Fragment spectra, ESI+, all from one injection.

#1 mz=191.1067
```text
91.0544 : 19.5 <C7H7+>
95.0492 : 18.0 <C6H7O+ (C6H8O lost)>
107.0492 : 35.2 <C7H7O+ (C5H8O lost)>
131.0857 : 66.5 <C10H11+ (C2H4O2 lost)>
145.1013 : 55.2 <C11H13+ (CH2O2 lost)>
146.0602 : 24.0
155.0857 : 32.4 <C12H11+ (2 H2O lost)>
163.1119 : 18.3 <C11H15O+ (CO lost)>
173.0963 : 62.5 <C12H13O+ (H2O lost)>
191.1062 : 100.0 <C12H15O2+ (precursor)>
```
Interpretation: Precursor ion composition C12H15O2+; no structure assigned. RT 132 s.

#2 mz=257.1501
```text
83.0858 : 18.4 <C6H11+>
84.0446 : 22.2 <C4H6NO+>
101.0711 : 10.8 <C4H9N2O+>
111.0806 : 23.8 <C7H11O+>
128.1072 : 13.4 <C7H14NO+>
129.0660 : 25.7 <C5H9N2O2+>
130.0501 : 100.0 <C5H8NO3+>
147.0766 : 37.3 <C5H11N2O3+>
240.1223 : 11.4 <C12H18NO4+ (NH3 lost)>
257.1498 : 19.0 <C12H21N2O4+ (precursor)>
```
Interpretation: C12H21N2O4+; most likely C12H20N2O4 as [M+H]+. No structure assigned. Class: Carboxylic acids and derivatives. RT 134 s.
Structure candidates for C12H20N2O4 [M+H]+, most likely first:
N(2)-[(2E)-3-methylhex-2-enoyl]-glutamine, CCCC(C)=CC(=O)NC(CCC(N)=O)C(=O)O: 17%
5-amino-2-(hept-2-enoylamino)-5-oxopentanoic acid, CCCCC=CC(=O)NC(CCC(N)=O)C(=O)O (in silico): 6%
something else: 77%

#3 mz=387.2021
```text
81.0702 : 13.1 <C6H9+>
85.0286 : 16.0 <C4H5O2+>
95.0856 : 18.2 <C7H11+>
105.0700 : 18.5 <C8H9+>
119.0857 : 67.5 <C9H11+>
133.1013 : 40.8 <C10H13+>
135.1169 : 36.3 <C10H15+>
141.0184 : 14.1 <C6H5O4+>
175.1484 : 100.0 <C13H19+>
193.1589 : 26.8 <C13H21O+>
```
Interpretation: C19H31O8+; most likely C19H30O8 as [M+H]+. No structure assigned. RT 134 s.

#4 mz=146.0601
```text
84.0446 : 1.7
91.0544 : 10.2 <C7H7+ (C2HNO lost)>
103.0544 : 19.7 <C8H7+ (HNCO lost)>
117.0574 : 3.7 <C8H7N+•>
118.0653 : 29.2 <C8H8N+ (CO lost)>
119.0686 : 1.5
119.0857 : 1.5
122.0194 : 1.7
123.9646 : 1.7
146.0602 : 100.0 <C9H8NO+ (precursor)>
```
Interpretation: The ion is C9H8NO+. RT 134 s.

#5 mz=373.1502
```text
85.0287 : 9.0 <C4H5O2+>
107.0857 : 11.4 <C8H11+>
133.1014 : 6.5 <C10H13+>
136.0759 : 14.3
141.0185 : 7.6 <C6H5O4+>
150.0916 : 26.7
167.1069 : 13.3 <C10H15O2+>
179.1067 : 17.4 <C11H15O2+>
196.0971 : 6.6
197.1173 : 100.0 <C11H17O3+>
```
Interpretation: C17H25O9+; most likely C17H24O9 as [M+H]+. No structure assigned. RT 138 s.

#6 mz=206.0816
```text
118.0653 : 82.3 <C8H8N+ (C3H4O3 lost)>
130.0654 : 58.0 <C9H8N+ indolylmethyl (quinolinium)>
132.0810 : 18.2 <C9H10N+ (C2H2O3 lost)>
144.0810 : 14.8 <C10H10N+ (CH2O3 lost)>
146.0603 : 70.0 <C9H8NO+ (C2H4O2 lost)>
160.0760 : 100.0 <C10H10NO+ (CH2O2 lost)>
170.0603 : 32.5 <C11H8NO+ (2 H2O lost)>
188.0710 : 89.4 <C11H10NO2+ (H2O lost)>
189.0941 : 15.0
206.0815 : 52.5 <C11H12NO3+ (precursor)>
```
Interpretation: [M+H]+, C11H11NO3, O=C(O)C(O)Cc1c[nH]c2ccccc12, Indolelactic acid [level 2]. (Organoheterocyclic compounds > Indoles and derivatives). RT 139 s.

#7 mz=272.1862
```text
60.0813 : 9.1 <C3H10N+>
70.0655 : 6.8 <C4H8N+>
83.0858 : 9.4 <C6H11+>
85.0286 : 100.0 <C4H5O2+>
86.0966 : 4.1 <C5H12N+>
111.0806 : 5.4 <C7H11O+>
116.0708 : 34.5 <C5H10NO2+>
128.1072 : 7.2 <C7H14NO+>
213.1125 : 21.7 <C11H17O4+ (C3H9N lost)>
272.1857 : 55.7 <C14H26NO4+ (precursor)>
```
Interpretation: [M+H]+ of CAR 7:1, C14H25NO4 (rule-based lipid annotation). The chain is known only by its carbons and double bonds. RT 140 s.

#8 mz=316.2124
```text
60.0813 : 18.7 <C3H10N+>
85.0287 : 63.9 <C4H5O2+>
99.0806 : 21.3 <C6H11O+>
127.1119 : 70.2 <C8H15O+>
130.0653 : 30.5 <C9H8N+>
155.1069 : 80.3 <C9H15O2+>
188.0709 : 44.4
257.1387 : 14.1 <C13H21O5+ (C3H9N lost)>
270.1238 : 17.2
316.2117 : 100.0 <C16H30NO5+ (precursor)>
```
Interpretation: Fragments are those of a acylcarnitine. Mass fits CAR 9:1;O, C16H29NO5, as [M+H]+. RT 142 s.

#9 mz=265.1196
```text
83.0606 : 4.2 <C4H7N2+>
84.0446 : 20.0 <C4H6NO+>
91.0543 : 14.8 <C7H7+ benzyl/tropylium>
98.0602 : 3.2
101.0710 : 3.5 <C4H9N2O+>
120.0809 : 5.9
129.0659 : 12.4 <C5H9N2O2+>
130.0500 : 100.0 <C5H8NO3+>
136.0758 : 15.8 <C8H10NO+>
147.0765 : 11.8 <C5H11N2O3+>
```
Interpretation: C13H16N2O4, seen as [M+H]+. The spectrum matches Phenylacetylglutamine, OC(=O)C(CCC(N)=O)NC(=O)Cc1ccccc1 (MSI level 2). Stereochemistry is not determined. Compound class: Carboxylic acids and derivatives. RT 143 s.

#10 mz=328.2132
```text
60.0813 : 19.3 <C3H10N+>
85.0286 : 65.4 <C4H5O2+>
107.0857 : 36.6 <C8H11+>
121.1013 : 21.3 <C9H13+>
141.1023 : 11.6
149.0964 : 44.5 <C10H13O+>
167.1069 : 36.2 <C10H15O2+>
210.1491 : 11.1 <C12H20NO2+>
292.0639 : 13.3
328.2116 : 100.0 <C17H30NO5+ (precursor)>
```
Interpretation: CAR 10:2;O, C17H29NO5, [M+H]+; acylcarnitine by its class-specific fragments. Only the carbons, unsaturation and extra oxygens of the chain are known. RT 145 s.

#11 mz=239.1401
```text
84.0810 : 5.9 <C5H10N+>
85.0650 : 3.2
127.0755 : 4.0
130.0864 : 4.9 <C6H12NO2+>
134.0965 : 100.0 <C9H12N+>
135.0999 : 3.8
179.1060 : 3.6
193.1348 : 3.1
197.1286 : 28.7 <C10H17N2O2+ (C2H2O lost)>
239.1402 : 14.4 <C12H19N2O3+ (precursor)>
```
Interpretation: C12H19N2O3+; most likely C12H18N2O3 as [M+H]+. No structure assigned. Class: Carboxylic acids and derivatives. RT 149 s.
Structure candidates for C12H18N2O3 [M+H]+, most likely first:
CC(=O)NC(CCCCn1cccc1)C(=O)O (in silico): 13%
CC(=O)c1cccn1CCCCC(N)C(=O)O (in silico): 6%
something else: 81%

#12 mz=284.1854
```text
60.0813 : 9.5 <C3H10N+>
81.0701 : 2.7
85.0286 : 100.0 <C4H5O2+>
95.0856 : 13.9 <C7H11+>
123.0805 : 9.4 <C8H11O+>
134.0965 : 4.1 <C9H12N+>
144.1021 : 2.6
225.1123 : 12.2 <C12H17O4+ (C3H9N lost)>
266.0645 : 3.1
284.1854 : 33.5 <C15H26NO4+ (precursor)>
```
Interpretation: [M+H]+ of CAR 8:2, C15H25NO4 (rule-based lipid annotation). Double-bond position and branching are not determined. RT 150 s.

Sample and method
Species: Homo sapiens
Acquired on: Q Exactive
Study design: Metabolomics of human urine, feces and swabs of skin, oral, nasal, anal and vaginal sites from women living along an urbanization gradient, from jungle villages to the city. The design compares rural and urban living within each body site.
Clinical group: healthy
Extract: methanol
Method: C18 positive ESI, Q Exactive
Material: urine
Data set: Amerindians UrbanizationGradient
Accession: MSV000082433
